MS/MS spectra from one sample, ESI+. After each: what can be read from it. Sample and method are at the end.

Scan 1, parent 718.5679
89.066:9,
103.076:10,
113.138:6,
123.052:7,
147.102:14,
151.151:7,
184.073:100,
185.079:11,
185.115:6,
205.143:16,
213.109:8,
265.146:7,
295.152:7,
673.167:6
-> [M+H]+ of PC O-32:1, C40H80NO7P (rule-based lipid annotation). RT 564 s.
Peak assignments: m/z 205.143 C10H21O4+; m/z 184.073 C5H15NO4P+; m/z 147.102 C7H15O3+; m/z 103.076 C5H11O2+

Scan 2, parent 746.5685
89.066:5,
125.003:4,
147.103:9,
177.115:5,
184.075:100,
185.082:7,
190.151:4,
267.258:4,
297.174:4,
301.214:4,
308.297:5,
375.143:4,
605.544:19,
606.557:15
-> Composition C41H81NO8P+; not identified further. Confidence 0.95. RT 524 s.
Peak assignments: m/z 606.557 C35H77NO4P+ loss of C6H4O4; m/z 308.297 C20H38NO+; m/z 185.082 C9H13O4+; m/z 147.103 C7H15O3+

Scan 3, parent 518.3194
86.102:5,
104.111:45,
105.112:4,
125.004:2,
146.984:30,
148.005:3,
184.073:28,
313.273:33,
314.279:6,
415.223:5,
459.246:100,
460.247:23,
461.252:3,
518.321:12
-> Lipid LPC 16:0 (C24H50NO7P, [M+Na]+); chains and positions are not fixed. Confidence 0.96. RT 395 s.
Peak assignments: m/z 518.321 C24H50NNaO7P+ (precursor); m/z 459.246 C21H41NaO7P+ loss of C3H9N; m/z 415.223 C19H37NaO6P+ loss of C5H13NO; m/z 313.273 C19H37O3+; m/z 146.984 C4H4O4P+

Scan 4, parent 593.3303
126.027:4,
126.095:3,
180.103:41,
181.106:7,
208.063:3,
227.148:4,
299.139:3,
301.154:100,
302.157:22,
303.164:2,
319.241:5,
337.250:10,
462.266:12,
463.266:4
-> Likely formula C33H44N4O6 ([M+H]+, ion C33H45N4O6+). Confidence 0.96. RT 428 s.
Structure candidates for C33H44N4O6 [M+H]+, most likely first: Urobilinogen, CCC1=C(C)C(Cc2[nH]c(Cc3[nH]c(CC4NC(=O)C(C)=C4CC)c(C)c3CCC(=O)O)c(CCC(=O)O)c2C)NC1=O, p=0.45; not listed, p=0.55
Peak assignments: m/z 462.266 C29H36NO4+ loss of C4H9N3O2; m/z 337.250 C19H33N2O3+; m/z 301.154 C17H21N2O3+; m/z 180.103 C10H14NO2+

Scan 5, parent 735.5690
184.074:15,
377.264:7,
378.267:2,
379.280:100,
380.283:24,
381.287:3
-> Composition C42H80NaO8+; not identified further. Likely class: Glycerolipids. Confidence 0.95. RT 495 s.
Peak assignments: m/z 379.280 C21H40NaO4+; m/z 377.264 C21H38NaO4+; m/z 184.074 C9H12O4+•

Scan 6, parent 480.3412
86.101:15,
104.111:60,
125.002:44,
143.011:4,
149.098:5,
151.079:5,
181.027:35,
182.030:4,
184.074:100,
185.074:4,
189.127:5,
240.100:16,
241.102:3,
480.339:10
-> Composition C24H51NO6P+; not identified further. Confidence 1.00. RT 406 s.
Peak assignments: m/z 240.100 C8H19NO5P+; m/z 189.127 C13H17O+; m/z 184.074 C5H15NO4P+; m/z 181.027 C5H10O5P+

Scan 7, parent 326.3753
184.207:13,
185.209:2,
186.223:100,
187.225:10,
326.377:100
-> [M]+ of C22H48N: Didecyl-dimethylammonium, CCCCCCCCCC[N+](C)(C)CCCCCCCCCC, or an isomer much like it. Confidence 0.96. RT 486 s.
Structure candidates for C22H48N [M]+, most likely first: Didecyl-dimethylammonium, CCCCCCCCCC[N+](C)(C)CCCCCCCCCC, p=0.96; not listed, p=0.04
Peak assignments: m/z 326.377 C22H48N+ (precursor); m/z 186.223 C12H28N+ loss of C10H20; m/z 184.207 C12H26N+ loss of C10H22

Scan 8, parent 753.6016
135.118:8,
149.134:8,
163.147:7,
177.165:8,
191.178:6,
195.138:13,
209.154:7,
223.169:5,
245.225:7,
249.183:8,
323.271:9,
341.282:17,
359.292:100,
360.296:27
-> Composition C48H81O6+; not identified further. Confidence 1.00. RT 433 s.
Peak assignments: m/z 359.292 C24H39O2+; m/z 341.282 C24H37O+; m/z 249.183 C16H25O2+; m/z 245.225 C18H29+; m/z 223.169 C14H23O2+; m/z 209.154 C13H21O2+; m/z 195.138 C12H19O2+; m/z 177.165 C13H21+; m/z 163.147 C12H19+; m/z 135.118 C10H15+

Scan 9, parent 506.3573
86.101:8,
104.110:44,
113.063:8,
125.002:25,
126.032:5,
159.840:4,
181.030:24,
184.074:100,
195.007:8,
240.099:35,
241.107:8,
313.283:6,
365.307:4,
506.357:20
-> Lipid LPC O-18:2 (C26H52NO6P, [M+H]+); chains and positions are not fixed. Confidence 0.91. RT 416 s.
Peak assignments: m/z 506.357 C26H53NO6P+ (precursor); m/z 365.307 C23H41O3+ loss of C3H12NO3P; m/z 240.099 C8H19NO5P+; m/z 184.074 C5H15NO4P+; m/z 126.032 C2H9NO3P+

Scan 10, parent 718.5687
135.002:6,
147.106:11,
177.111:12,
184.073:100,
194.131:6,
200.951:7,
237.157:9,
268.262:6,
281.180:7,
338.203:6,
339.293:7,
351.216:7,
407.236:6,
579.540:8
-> Lipid: PC O-32:1 (C40H80NO7P, [M+H]+). Only the total of carbons and double bonds is known. RT 574 s.
Peak assignments: m/z 184.073 C5H15NO4P+

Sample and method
Species: Mus musculus
Instrument: maXis 4G
Sample metadata: treatment: taurocholic acid gavage; extract: methanol-water (7:3); material: feces
Study: Bile acids gavage experiment
Accession: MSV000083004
